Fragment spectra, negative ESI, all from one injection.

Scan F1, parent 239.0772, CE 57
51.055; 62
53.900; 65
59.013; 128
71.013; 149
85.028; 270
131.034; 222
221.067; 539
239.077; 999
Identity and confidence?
Ion C8H15O8-, likely [M-H]- of C8H16O8; structure open. Estimated probability 0.97. Retention time: 171 s.
Ranked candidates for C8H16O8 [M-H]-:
- 2,4,5,6,7,8-hexahydroxyoctanoic acid, O=C(O)C(O)CC(O)C(O)C(O)C(O)CO (in silico): 9%
- 3,4,5,6,7,8-hexahydroxyoctanoic acid, O=C(O)CC(O)C(O)C(O)C(O)C(O)CO: 5%
- O=C(O)C(O)(CC(O)CO)C(O)C(O)CO (in silico): 3%
- not listed: 83%

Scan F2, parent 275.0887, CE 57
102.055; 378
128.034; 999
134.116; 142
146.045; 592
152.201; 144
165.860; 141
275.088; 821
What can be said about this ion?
The ion is C10H15N2O7-. Likely class: Carboxylic acids and derivatives. Estimated probability 1.00. Retention time: 175 s.

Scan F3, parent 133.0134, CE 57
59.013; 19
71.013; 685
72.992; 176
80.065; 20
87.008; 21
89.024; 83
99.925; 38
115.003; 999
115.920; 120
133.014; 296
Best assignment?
The ion is C4H5O5-. Estimated probability 0.92. Retention time: 155 s.

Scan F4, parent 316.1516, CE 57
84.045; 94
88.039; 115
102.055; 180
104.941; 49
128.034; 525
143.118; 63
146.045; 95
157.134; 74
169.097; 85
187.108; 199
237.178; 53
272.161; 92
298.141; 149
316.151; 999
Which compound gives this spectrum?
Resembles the [M-H]- spectrum of Val-Glu (CC(C)C(N)C(=O)NC(CCC(=O)O)C(=O)O, m/z 245.1143); the precursor differs by +C3H5NO. 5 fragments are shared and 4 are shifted. Ion C13H22N3O6-, neutral C13H23N3O6. The formula is firmer than the structure. Retention time: 162 s.

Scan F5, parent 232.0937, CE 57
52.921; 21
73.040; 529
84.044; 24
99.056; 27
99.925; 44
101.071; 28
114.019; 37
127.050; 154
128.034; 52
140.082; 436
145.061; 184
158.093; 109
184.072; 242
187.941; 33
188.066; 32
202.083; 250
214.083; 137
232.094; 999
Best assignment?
The ion is C8H14N3O5-. Likely class: Carboxylic acids and derivatives. Estimated probability 1.00. Retention time: 177 s.

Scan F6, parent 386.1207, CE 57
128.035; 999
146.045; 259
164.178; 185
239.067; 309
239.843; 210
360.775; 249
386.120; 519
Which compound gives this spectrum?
The ion is C15H20N3O9-. Estimated probability 0.99. Retention time: 162 s.

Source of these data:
Acquired on: Thermo Q Exactive HF hybrid Orbitrap
Sample metadata: material: bacterial growth medium; medium: Brain Heart Infusion; run type: medium control; dose: 20 µM; treatment: Mefloquinehydrochloride; chromatography: HILIC; ACQUITY UPLC BEH Amide (150 x 2.1mm,1.7um)
Title: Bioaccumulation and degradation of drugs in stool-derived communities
